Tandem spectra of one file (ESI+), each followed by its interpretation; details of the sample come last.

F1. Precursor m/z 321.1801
55.0548   9 C4H7+ | 83.0858   19 C6H11+ | 86.0966   8 C5H12N+ | 108.0809   56 C7H10N+ | 126.0914   42 C7H12NO+ | 136.0759   17 C8H10NO+ |
150.0916   80 C9H12NO+ | 151.0951   7 | 168.1021   100 C9H14NO2+ | 169.1057   9 | 178.0865   62 C10H12NO2+ | 179.0901   8 |
196.0970   28 C10H14NO3+ | 275.1754   33 C16H23N2O2+ (loss of CH2O2) | 293.1859   8 C16H25N2O3+ (loss of CO) | 303.1699   33 C17H23N2O3+ (loss of H2O) | 304.2632   20 | 321.1802   10 C17H25N2O4+ (precursor)
What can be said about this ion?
C17H25N2O4+; most likely C17H24N2O4 as [M+H]+. No structure assigned. It comes off at 186 s.

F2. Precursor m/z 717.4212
70.0655   76 C4H8N+ | 72.0812   19 C4H10N+ | 86.0966   64 C5H12N+ | 120.0809   55 | 132.1021   12 C6H14NO2+ | 159.0922   5 C10H11N2+ |
181.0971   5 C9H13N2O2+ | 185.1651   48 C10H21N2O+ | 209.0919   5 C10H13N2O3+ | 213.1599   43 C11H21N2O2+ | 229.1551   100 C11H21N2O3+ | 230.1589   9 |
249.1238   7 C13H17N2O3+ | 263.1388   5 C14H19N2O3+ | 277.1183   20 | 311.0800   11 | 360.2295   10 C20H30N3O3+ | 489.2746   5
Best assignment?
C36H57N6O9+; most likely C36H56N6O9 as [M+H]+. No structure assigned. Likely class: Polypeptides. It comes off at 187 s.

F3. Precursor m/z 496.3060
70.0655   13 C4H8N+ | 72.0811   3 | 84.0810   4 | 86.0966   25 C5H12N+ | 104.1071   13 C5H14NO+ | 120.0809   7 |
125.0001   5 C2H6O4P+ | 184.0736   100 C5H15NO4P+ | 185.0775   4 | 266.1514   3 | 478.2942   3
Best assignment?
Lipid PC 15:0 (C23H46NO8P, [M+H]+); chains and positions are not fixed. It comes off at 188 s.

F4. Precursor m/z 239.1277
67.0546   6 C5H7+ | 69.0702   8 C5H9+ | 83.0857   6 C6H11+ | 89.0598   26 C4H9O2+ | 93.0700   5 C7H9+ | 119.0858   6 C9H11+ |
123.0442   53 C7H7O2+ | 133.0860   11 C6H13O3+ | 149.0599   6 C9H9O2+ (loss of C4H10O2) | 161.0598   19 C10H9O2+ (loss of C3H10O2) | 163.0754   5 C10H11O2+ (loss of C3H8O2) | 175.0758   7 C11H11O2+ (loss of C2H8O2) |
198.1124   8 | 203.1068   100 C13H15O2+ (loss of 2 H2O) | 204.1104   16 | 221.1176   25 C13H17O3+ (loss of H2O) | 221.1515   7 | 239.1268   6 C13H19O4+ (precursor)
Which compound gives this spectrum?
C13H19O4+; most likely C13H18O4 as [M+H]+. No structure assigned. It comes off at 190 s.

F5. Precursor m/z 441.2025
145.0286   20 C9H5O2+ | 177.0548   100 C10H9O3+ feruloyl acylium | 178.0582   10 | 248.1282   4 C14H18NO3+ (*CCCCNC(=O)C=Cc1ccc(O)c(OC)c1) | 265.1546   26 C14H21N2O3+ (*NCCCCNC(=O)C=Cc1ccc(O)c(OC)c1) | 266.1579   4
What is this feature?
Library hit: Diferuloyl putrescine; C24H28N2O6; [M+H]+; COc1cc(C=CC(=O)NCCCCNC(=O)C=Cc2ccc(O)c(OC)c2)ccc1O. It comes off at 192 s.

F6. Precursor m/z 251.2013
67.0547   60 C5H7+ | 69.0702   19 C5H9+ | 81.0701   100 C6H9+ | 93.0699   32 C7H9+ | 95.0856   94 C7H11+ | 104.1071   69 |
107.0857   32 C8H11+ | 109.1013   58 C8H13+ | 119.0855   17 C9H11+ | 121.1012   38 C9H13+ | 123.1168   40 C9H15+ | 131.0855   17 C10H11+ |
133.1016   26 C10H13+ | 135.1170   32 C10H15+ | 149.1325   15 C11H17+ | 215.1794   27 C16H23+ (loss of 2 H2O) | 233.1908   21 C16H25O+ (loss of H2O) | 251.2007   83 C16H27O2+ (precursor)
Best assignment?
The ion is C16H27O2+. Likely class: Fatty Acyls. It comes off at 193 s.

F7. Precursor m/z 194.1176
58.0657   14 C3H8N+ | 67.0547   4 C5H7+ | 79.0544   3 C6H7+ | 81.0702   6 C6H9+ | 89.0599   30 | 93.0699   6 C7H9+ |
95.0855   4 C7H11+ (loss of C4H5NO2) | 107.0855   4 C8H11+ (loss of C3H5NO2) | 133.0861   8 | 133.1013   4 C10H13+ (loss of CH3NO2) | 135.0442   46 C8H7O2+ (loss of C3H9N) | 135.1170   6 C10H15+ (loss of CHNO2) |
136.0477   4 | 138.0552   3 C7H8NO2+ (loss of C4H8) | 145.0286   9 | 149.0599   4 C9H9O2+ (loss of C2H7N) | 177.0548   17 | 194.1176   100 C11H16NO2+ (precursor)
What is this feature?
The ion is C11H16NO2+. It comes off at 194 s.
Chance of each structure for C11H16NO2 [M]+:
(4-carboxyphenyl)methyl-trimethylazanium, C[N+](C)(C)Cc1ccc(C(=O)O)cc1: 0.15
something else: 0.85

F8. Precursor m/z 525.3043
69.0703   4 C5H9+ | 70.0656   37 C4H8N+ | 72.0812   29 C4H10N+ | 84.0810   10 C5H10N+ | 86.0966   100 C5H12N+ | 87.0999   4 |
116.0707   7 C5H10NO2+ | 120.0809   96 | 121.0844   10 | 132.1020   7 C6H14NO2+ | 136.0755   3 | 137.0594   3 |
166.0870   8 C9H12NO2+ | 219.1496   40 C13H19N2O+ | 233.1653   4 C14H21N2O+ | 247.1447   32 C14H19N2O2+ | 248.1469   4 | 279.1704   29 C15H23N2O3+
Identity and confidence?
The ion is C29H41N4O5+. It comes off at 196 s.

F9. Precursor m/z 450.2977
69.0702   3 C5H9+ | 70.0655   5 C4H8N+ | 72.0812   3 C4H10N+ | 81.0701   3 C6H9+ | 83.0605   4 C4H7N2+ | 84.0809   3 C5H10N+ |
86.0966   9 C5H12N+ | 95.0605   9 C5H7N2+ | 95.0858   3 C7H11+ | 110.0714   56 C5H8N3+ | 112.0870   6 C5H10N3+ | 120.0810   3 |
136.0620   12 | 139.0505   6 C6H7N2O2+ | 156.0771   25 C6H10N3O2+ | 404.2912   18 C23H38N3O3+ (loss of CH2O2) | 405.2925   5 | 450.2969   100 C24H40N3O5+ (precursor)
What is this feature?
C24H40N3O5+; most likely C24H39N3O5 as [M+H]+. No structure assigned. Likely class: Carboxylic acids and derivatives. It comes off at 197 s.

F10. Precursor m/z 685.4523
70.0655   27 C4H8N+ | 72.0811   17 C4H10N+ | 86.0966   100 C5H12N+ | 116.0706   5 C5H10NO2+ | 120.0810   7 | 199.1805   37 C11H23N2O+ |
200.1848   6 | 201.1236   15 C9H17N2O3+ | 215.1030   6 | 227.1759   30 C12H23N2O2+ | 229.1172   9 | 245.1866   5 C12H25N2O3+ |
328.1858   9 | 441.2709   10 C21H37N4O6+
Identity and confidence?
C33H61N6O9+; most likely C33H60N6O9 as [M+H]+. No structure assigned. It comes off at 199 s.

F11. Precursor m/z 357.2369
81.0702   3 C6H9+ | 84.0810   100 C5H10N+ | 85.0843   5 | 86.0967   4 C5H12N+ | 95.0494   3 C6H7O+ | 95.0857   3 C7H11+ |
129.1024   15 C6H13N2O+ | 130.0865   34 C6H12NO2+ | 133.1012   3 C10H13+ | 147.1129   16 C6H15N2O2+ | 193.1227   3 C12H17O2+ | 293.2230   8 |
294.2031   5 | 321.2157   10 | 339.2271   6 C18H31N2O4+ (loss of H2O) | 357.2390   25 C18H33N2O5+ (precursor)
Identity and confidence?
Level 3: related to FA 12:2 amide of lysine, with +O2 (+31.9898 Da). Likely C18H32N2O5, observed as [M+H]+. Likely change: two more oxygens. The scaffold is a hypothesis. It comes off at 200 s.

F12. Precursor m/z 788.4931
70.0655   48 C4H8N+ | 72.0812   15 C4H10N+ | 86.0966   100 C5H12N+ | 120.0809   21 | 157.0974   10 C7H13N2O2+ | 185.0919   10 C8H13N2O3+ |
185.1651   51 C10H21N2O+ | 213.1599   65 C11H21N2O2+ | 214.1622   8 | 229.1549   79 C11H21N2O3+ | 230.1580   7 | 233.1651   12 C14H21N2O+ |
235.1080   8 C12H15N2O3+ | 261.1601   14 C15H21N2O2+ | 316.1872   16 | 326.2424   12 | 330.1819   12 C18H24N3O3+ | 348.1926   10
Identity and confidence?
C40H66N7O9+; most likely C40H65N7O9 as [M+H]+. No structure assigned. Likely class: Polypeptides. It comes off at 201 s.

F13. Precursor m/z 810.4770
70.0655   75 C4H8N+ | 72.0811   32 C4H10N+ | 86.0966   68 C5H12N+ | 120.0809   100 | 121.0843   30 | 157.0972   13 C7H13N2O2+ |
185.0926   10 C8H13N2O3+ | 215.1391   80 C10H19N2O3+ | 216.1429   29 | 219.1495   56 C13H19N2O+ | 220.1538   21 | 233.1650   11 C14H21N2O+ |
235.1081   13 C12H15N2O3+ | 247.1440   49 C14H19N2O2+ | 248.1465   20 | 261.1597   10 C15H21N2O2+ | 302.1702   15 | 360.2290   11
Identity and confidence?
C40H65N7NaO9+; most likely C40H65N7O9 as [M+Na]+. No structure assigned. Another ion of the same compound would help confirm this. It comes off at 201 s.

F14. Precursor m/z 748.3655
70.0655   100 C4H8N+ | 72.0812   8 C4H10N+ | 86.0967   62 C5H12N+ | 110.0713   7 C5H8N3+ | 116.0709   7 C5H10NO2+ | 120.0809   18 |
136.0757   6 C8H10NO+ | 141.1025   48 C7H13N2O+ | 159.0917   7 C10H11N2+ | 169.0977   84 C8H13N2O2+ | 188.0700   7 C11H10NO2+ | 205.0975   22 C11H13N2O2+ |
235.1081   22 C12H15N2O3+ | 263.1031   6 | 282.1811   23 C14H24N3O3+ | 318.1814   6 C17H24N3O3+ | 360.1556   6 | 486.2687   14
Identity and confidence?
C38H50N7O9+; most likely C38H49N7O9 as [M+H]+. No structure assigned. It comes off at 202 s.
Chance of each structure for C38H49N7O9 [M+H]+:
CC(C)CC(NC(=O)C(C)NC(=O)C1CCCN1C(=O)C(Cc1ccccc1)NC(=O)C(N)CC(=O)O)C(=O)NC(Cc1c[nH]c2ccccc12)C(=O)O (in silico): 0.13
something else: 0.87

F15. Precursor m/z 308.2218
55.0547   2 C4H7+ | 59.0497   2 C3H7O+ | 67.0546   2 C5H7+ | 69.0703   3 C5H9+ | 81.0701   3 C6H9+ | 93.0700   3 C7H9+ |
95.0854   3 C7H11+ | 97.1012   2 C7H13+ | 107.0855   2 C8H11+ | 109.1011   2 C8H13+ | 119.0855   2 C9H11+ | 121.1012   3 C9H13+ |
123.0803   2 C8H11O+ | 177.0546   4 | 263.0812   2 | 290.2112   22 C18H28NO2+ (loss of H2O) | 291.2209   3 C18H29NO2+• | 308.2215   100 C18H30NO3+ (precursor)
Identity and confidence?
The ion is C18H30NO3+. It comes off at 202 s.

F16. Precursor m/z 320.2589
67.0547   6 C5H7+ | 69.0702   7 C5H9+ | 70.0654   10 | 81.0702   15 C6H9+ | 86.0965   11 | 93.0700   8 C7H9+ |
95.0492   12 C6H7O+ | 95.0857   12 C7H11+ | 107.0854   10 C8H11+ | 109.1014   13 C8H13+ | 121.1012   7 C9H13+ | 123.1169   7 C9H15+ |
135.1167   8 C10H15+ | 249.1230   9 | 261.1011   12 | 301.1183   9 | 302.2473   9 C20H32NO+ (loss of H2O) | 320.2585   100 C20H34NO2+ (precursor)
Annotation?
The ion is C20H34NO2+. It comes off at 202 s.

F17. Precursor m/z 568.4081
70.0655   51 C4H8N+ | 86.0966   39 C5H12N+ | 183.1489   5 C10H19N2O+ | 199.1806   20 C11H23N2O+ | 227.1759   22 C12H23N2O2+ | 229.1550   100 C11H21N2O3+ |
230.1588   9 | 342.2387   5 C17H32N3O4+
Annotation?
C29H54N5O6+; most likely C29H53N5O6 as [M+H]+. No structure assigned. It comes off at 203 s.

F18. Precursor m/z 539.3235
69.0703   3 | 70.0655   4 | 86.0966   100 C5H12N+ | 87.0998   4 | 120.0808   41 | 166.0865   5 C9H12NO2+ |
233.1651   46 C14H21N2O+ | 234.1683   6 | 261.1598   32 C15H21N2O2+ | 262.1631   5 | 279.1701   25 C15H23N2O3+ | 280.1730   3
Identity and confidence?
The ion is C30H43N4O5+. Likely class: Polypeptides. It comes off at 204 s.

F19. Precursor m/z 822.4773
70.0655   46 C4H8N+ | 86.0966   100 C5H12N+ | 120.0809   85 | 121.0843   6 | 157.0974   9 C7H13N2O2+ | 185.0921   10 C8H13N2O3+ |
215.1394   96 C10H19N2O3+ | 216.1426   8 | 233.1651   88 C14H21N2O+ | 234.1683   9 | 235.1079   12 C12H15N2O3+ | 261.1597   68 C15H21N2O2+ |
262.1630   8 | 302.1706   16 C13H24N3O5+ | 303.1705   7 C17H23N2O3+ | 330.1808   6 C18H24N3O3+ | 348.1913   10 C18H26N3O4+ | 374.2440   15 C21H32N3O3+
Which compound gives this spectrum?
C43H64N7O9+; most likely C43H63N7O9 as [M+H]+. No structure assigned. It comes off at 204 s.

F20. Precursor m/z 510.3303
70.0655   36 | 71.0858   31 C5H11+ | 81.0701   38 C6H9+ | 86.0966   41 | 95.0856   29 C7H11+ | 99.0804   33 C6H11O+ |
109.1011   30 C8H13+ | 125.0963   38 C8H13O+ | 137.0598   56 C8H9O2+ | 151.1122   30 C10H15O+ | 155.1068   39 C9H15O2+ | 173.1175   73 C9H17O3+ |
189.1124   49 C9H17O4+ | 195.1382   38 C12H19O2+ | 277.2160   100 C18H29O2+ | 295.2263   38 | 355.0814   84 | 356.0857   33
Which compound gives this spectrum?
The ion is C24H48NO10+. It comes off at 207 s.

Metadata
Species: Mus musculus
MS platform: QExactive
Sample metadata: time: 2 weeks; strain: DBA/2J; material: feces
Dataset: Mouse Paroxetine administration
Tags: fecal metabolome, paroxetine, mouse
MassIVE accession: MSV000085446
